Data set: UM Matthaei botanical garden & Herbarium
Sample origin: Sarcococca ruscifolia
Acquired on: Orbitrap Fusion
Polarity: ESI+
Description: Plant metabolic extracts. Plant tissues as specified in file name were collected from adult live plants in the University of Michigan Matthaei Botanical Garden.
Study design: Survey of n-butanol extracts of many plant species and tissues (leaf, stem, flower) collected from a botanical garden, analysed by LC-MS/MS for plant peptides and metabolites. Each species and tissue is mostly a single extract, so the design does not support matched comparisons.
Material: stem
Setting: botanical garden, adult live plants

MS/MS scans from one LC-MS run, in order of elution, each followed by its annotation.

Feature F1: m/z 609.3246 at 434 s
strong (>30%): 491.261 [C25H40NaO8+] 609.323 [C30H50NaO11+ precursor]
medium (5-30%): 395.203 [C19H32NaO7+] 463.193 [C22H32NaO9+] 481.203 [C22H34NaO10+]
weak (<5%): 437.211
Interpretation: The ion is C30H50NaO11+. Another ion of the same compound would help confirm this. (p = 0.90)

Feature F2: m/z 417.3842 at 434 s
strong (>30%): 417.383 [C27H49N2O+ precursor]
medium (5-30%): 88.076 [C4H10NO+] 95.086 [C7H11+] 135.117 [C10H15+] 149.132 [C11H17+] 175.148 [C13H19+] 189.164 [C14H21+] 203.179 [C15H23+] 285.257 [C21H33+] 330.315 [C23H40N+ loss of C4H9NO] 372.325 [C25H42NO+ loss of C2H7N]
weak (<5%): 81.071 [C6H9+] 147.117 [C11H15+] 161.132 [C12H17+]
Interpretation: The ion is C27H49N2O+. (p = 0.97)

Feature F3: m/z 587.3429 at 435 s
strong (>30%): 73.065 [C4H9O+] 109.101 [C8H13+] 119.086 [C9H11+] 129.127 [C8H17O+] 135.117 [C10H15+] 175.148 [C13H19+] 193.158 [C13H21O+] 211.169 [C13H23O2+]
medium (5-30%): 55.055 [C4H7+] 95.086 [C7H11+] 111.044 [C6H7O2+] 133.101 [C10H13+] 137.096 [C9H13O+] 231.050 [C9H11O7+]
Interpretation: The ion is C30H51O11+. (p = 0.93)

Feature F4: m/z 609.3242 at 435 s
strong (>30%): 491.261 [C25H40NaO8+]
medium (5-30%): 395.203 [C19H32NaO7+] 463.193 [C22H32NaO9+] 609.323 [C30H50NaO11+ precursor]
weak (<5%): 481.204 [C22H34NaO10+]
Interpretation: The ion is C30H50NaO11+. Another ion of the same compound would help confirm this. (p = 0.91)

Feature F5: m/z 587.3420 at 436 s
strong (>30%): 73.065 [C4H9O+] 109.101 [C8H13+] 119.085 [C9H11+] 135.117 [C10H15+] 175.148 [C13H19+] 193.158 [C13H21O+] 211.169 [C13H23O2+]
medium (5-30%): 55.055 [C4H7+] 95.086 [C7H11+] 111.044 [C6H7O2+] 121.101 [C9H13+] 129.127 [C8H17O+] 133.101 [C10H13+] 159.065 [C7H11O4+]
Interpretation: The ion is C30H51O11+. (p = 0.93)

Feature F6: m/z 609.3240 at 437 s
strong (>30%): 491.261 [C25H40NaO8+] 609.324 [C30H50NaO11+ precursor]
medium (5-30%): 395.203 [C19H32NaO7+] 463.193 [C22H32NaO9+] 481.204 [C22H34NaO10+]
Interpretation: The ion is C30H50NaO11+. Another ion of the same compound would help confirm this. (p = 0.91)

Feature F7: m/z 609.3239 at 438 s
strong (>30%): 491.261 [C25H40NaO8+]
medium (5-30%): 395.203 [C19H32NaO7+] 463.193 [C22H32NaO9+] 609.323 [C30H50NaO11+ precursor]
weak (<5%): 481.204 [C22H34NaO10+]
Interpretation: The ion is C30H50NaO11+. Another ion of the same compound would help confirm this. (p = 0.91)

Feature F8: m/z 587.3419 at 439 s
strong (>30%): 55.055 [C4H7+] 73.065 [C4H9O+] 109.101 [C8H13+] 119.085 [C9H11+] 129.127 [C8H17O+] 135.117 [C10H15+] 175.148 [C13H19+] 193.158 [C13H21O+] 211.169 [C13H23O2+]
medium (5-30%): 121.102 [C9H13+] 123.081 [C8H11O+] 133.101 [C10H13+] 231.050 [C9H11O7+] 249.061 [C9H13O8+]
Interpretation: The ion is C30H51O11+. (p = 0.93)

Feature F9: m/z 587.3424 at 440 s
strong (>30%): 109.101 [C8H13+] 119.085 [C9H11+] 135.117 [C10H15+] 175.148 [C13H19+] 193.158 [C13H21O+] 211.169 [C13H23O2+]
medium (5-30%): 95.086 [C7H11+] 107.085 [C8H11+] 121.101 [C9H13+] 129.127 [C8H17O+] 133.101 [C10H13+] 137.096 [C9H13O+] 149.132 [C11H17+] 249.059
Interpretation: The ion is C30H51O11+. (p = 0.93)

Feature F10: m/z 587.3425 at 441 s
strong (>30%): 135.117 [C10H15+] 175.148 [C13H19+] 193.159 [C13H21O+] 211.169 [C13H23O2+]
medium (5-30%): 55.055 [C4H7+] 73.065 [C4H9O+] 109.101 [C8H13+] 119.085 [C9H11+] 129.128 [C8H17O+] 133.101 [C10H13+] 137.096 [C9H13O+] 177.054 [C10H9O3+] 178.159 546.506
Interpretation: The ion is C30H51O11+. (p = 0.93)

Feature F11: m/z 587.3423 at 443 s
strong (>30%): 109.101 [C8H13+] 119.085 [C9H11+] 135.117 [C10H15+] 175.148 [C13H19+] 193.158 [C13H21O+] 211.169 [C13H23O2+]
medium (5-30%): 55.055 [C4H7+] 73.065 [C4H9O+] 95.086 [C7H11+] 121.101 [C9H13+] 129.128 [C8H17O+] 133.101 [C10H13+] 137.096 [C9H13O+] 151.148 [C11H19+]
Interpretation: The ion is C30H51O11+. (p = 0.93)

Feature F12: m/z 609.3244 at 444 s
strong (>30%): 491.260 [C25H40NaO8+] 609.324 [C30H50NaO11+ precursor]
medium (5-30%): 307.231 316.300 330.317 446.864
weak (<5%): 270.211 395.204 446.358
Interpretation: The ion is C30H50NaO11+. Another ion of the same compound would help confirm this. (p = 0.91)

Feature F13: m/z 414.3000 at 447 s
strong (>30%): 83.050 [C5H7O+] 314.247 [C21H32NO+]
medium (5-30%): 100.076 [C5H10NO+] 253.194 [C19H25+] 279.210 [C21H27+] 296.237 [C21H30N+] 297.219 332.257 396.288 [C26H38NO2+ loss of H2O] 414.300 [C26H40NO3+ precursor]
weak (<5%): 55.055 [C4H7+]
Interpretation: The ion is C26H40NO3+. (p = 0.99)

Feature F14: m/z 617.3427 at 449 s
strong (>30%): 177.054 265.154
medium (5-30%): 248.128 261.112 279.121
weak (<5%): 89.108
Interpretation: Unassigned.

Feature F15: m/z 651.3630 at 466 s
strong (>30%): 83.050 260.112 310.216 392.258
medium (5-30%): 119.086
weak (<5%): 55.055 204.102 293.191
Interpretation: No annotation.

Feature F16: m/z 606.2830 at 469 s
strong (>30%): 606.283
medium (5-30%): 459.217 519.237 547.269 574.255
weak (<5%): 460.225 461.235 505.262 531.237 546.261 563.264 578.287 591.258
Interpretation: Not annotated.

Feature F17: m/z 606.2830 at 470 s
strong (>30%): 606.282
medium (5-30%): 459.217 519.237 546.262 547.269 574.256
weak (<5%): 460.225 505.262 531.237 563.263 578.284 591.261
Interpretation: Unknown.

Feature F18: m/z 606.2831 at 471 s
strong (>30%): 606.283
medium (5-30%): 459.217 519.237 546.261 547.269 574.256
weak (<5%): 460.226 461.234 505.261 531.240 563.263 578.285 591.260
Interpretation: No annotation.

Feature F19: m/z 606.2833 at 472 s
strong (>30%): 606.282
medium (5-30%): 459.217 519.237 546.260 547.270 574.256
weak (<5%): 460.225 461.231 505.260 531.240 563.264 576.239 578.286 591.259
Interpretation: Unknown.

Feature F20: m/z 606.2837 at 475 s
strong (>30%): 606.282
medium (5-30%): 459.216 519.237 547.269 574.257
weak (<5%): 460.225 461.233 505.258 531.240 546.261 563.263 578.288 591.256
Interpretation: No annotation.

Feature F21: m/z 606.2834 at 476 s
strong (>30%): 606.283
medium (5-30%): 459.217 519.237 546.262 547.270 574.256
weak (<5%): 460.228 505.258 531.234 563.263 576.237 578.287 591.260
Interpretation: Unknown.

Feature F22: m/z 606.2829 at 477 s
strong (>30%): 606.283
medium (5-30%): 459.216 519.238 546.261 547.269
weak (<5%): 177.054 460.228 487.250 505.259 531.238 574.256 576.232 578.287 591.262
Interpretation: No confident match or formula.

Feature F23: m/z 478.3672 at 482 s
strong (>30%): 121.065 [C8H9O+] 152.107 [C9H14NO+]
medium (5-30%): 69.070 [C5H9+] 150.091 [C9H12NO+] 175.148 [C13H19+] 189.127 [C13H17O+] 220.169 [C14H22NO+] 259.205 [C18H27O+] 410.305 [C27H40NO2+ loss of C5H8] 478.367 [C32H48NO2+ precursor]
weak (<5%): 135.117 [C10H15+] 149.132 217.195 234.148
Interpretation: Best ion formula, uncertain: C32H48NO2+. (p = 0.73)

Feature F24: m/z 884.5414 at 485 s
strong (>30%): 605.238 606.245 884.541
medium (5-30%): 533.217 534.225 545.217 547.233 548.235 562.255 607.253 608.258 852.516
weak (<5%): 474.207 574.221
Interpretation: No annotation.

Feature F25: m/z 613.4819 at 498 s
strong (>30%): 613.482 [C39H65O5+ precursor]
medium (5-30%): 95.086 [C7H11+] 109.101 [C8H13+] 259.205 [C18H27O+] 261.220 [C18H29O+] 335.257 [C21H35O3+] 337.273 [C21H37O3+] 358.068 595.471 [C39H63O4+ loss of H2O]
weak (<5%): 135.117 [C10H15+] 333.242 [C21H33O3+] 356.070 357.067 521.435 [C36H57O2+ loss of C3H8O3]
Interpretation: The ion is C39H65O5+. (p = 1.00)

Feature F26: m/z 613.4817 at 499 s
strong (>30%): 613.482 [C39H65O5+ precursor]
medium (5-30%): 67.055 [C5H7+] 81.070 [C6H9+] 95.086 [C7H11+] 109.101 [C8H13+] 121.101 [C9H13+] 123.117 [C9H15+] 161.132 [C12H17+] 173.132 [C13H17+] 259.205 [C18H27O+] 261.220 [C18H29O+] 335.257 [C21H35O3+] 337.273 [C21H37O3+] 595.470 [C39H63O4+ loss of H2O]
Interpretation: The ion is C39H65O5+. (p = 1.00)

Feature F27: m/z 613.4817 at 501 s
strong (>30%): 613.482 [C39H65O5+ precursor]
medium (5-30%): 81.070 [C6H9+] 95.086 [C7H11+] 109.101 [C8H13+] 121.101 [C9H13+] 133.101 [C10H13+] 135.117 [C10H15+] 147.117 [C11H15+] 259.205 [C18H27O+] 261.221 [C18H29O+] 335.258 [C21H35O3+] 337.273 [C21H37O3+] 521.435 [C36H57O2+ loss of C3H8O3] 595.471 [C39H63O4+ loss of H2O]
Interpretation: The ion is C39H65O5+. Likely class: Glycerolipids. (p = 1.00)

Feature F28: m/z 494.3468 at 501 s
strong (>30%): 153.054 [C8H9O3+] 193.086 [C11H13O3+] 375.288 [C24H39O3+]
medium (5-30%): 163.075 [C10H11O2+] 169.049 [C8H9O4+] 175.075 [C11H11O2+] 177.091 [C11H13O2+] 179.070 [C10H11O3+] 187.036 211.059 [C10H11O5+] 343.262 [C23H35O2+] 357.278 [C24H37O2+] 417.297 453.332
Interpretation: Ion C28H48NO6+, likely [M+NH4]+ of C28H44O6; structure open. (p = 0.96)

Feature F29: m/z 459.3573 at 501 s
strong (>30%): 83.050 [C5H7O+] 100.076 [C5H10NO+] 299.260 [C21H33N+•] 359.305 [C23H39N2O+] 399.312 [C26H41NO2+•]
medium (5-30%): 62.061 [C2H8NO+] 281.225 [C21H29+] 298.252 [C21H32N+] 314.247 [C21H32NO+] 381.302 [C26H39NO+•] 459.358 [C28H47N2O3+ precursor]
weak (<5%): 317.270 380.294 [C26H38NO+ loss of C2H9NO2] 396.289 [C26H38NO2+ loss of C2H9NO]
Interpretation: Ion C28H47N2O3+, likely [M+H]+ of C28H46N2O3; structure open. (p = 0.80)

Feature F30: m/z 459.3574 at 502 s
strong (>30%): 83.050 [C5H7O+] 299.260 [C21H33N+•] 359.305 [C23H39N2O+] 399.312 [C26H41NO2+•]
medium (5-30%): 62.061 [C2H8NO+] 100.076 [C5H10NO+] 281.226 [C21H29+] 298.252 [C21H32N+] 314.247 [C21H32NO+] 381.302 [C26H39NO+•] 459.357 [C28H47N2O3+ precursor]
weak (<5%): 253.194 [C19H25+] 317.271 377.315 [C23H41N2O2+ loss of C5H6O]
Interpretation: Ion C28H47N2O3+, likely [M+H]+ of C28H46N2O3; structure open. Likely class: Steroids and steroid derivatives. (p = 0.80)
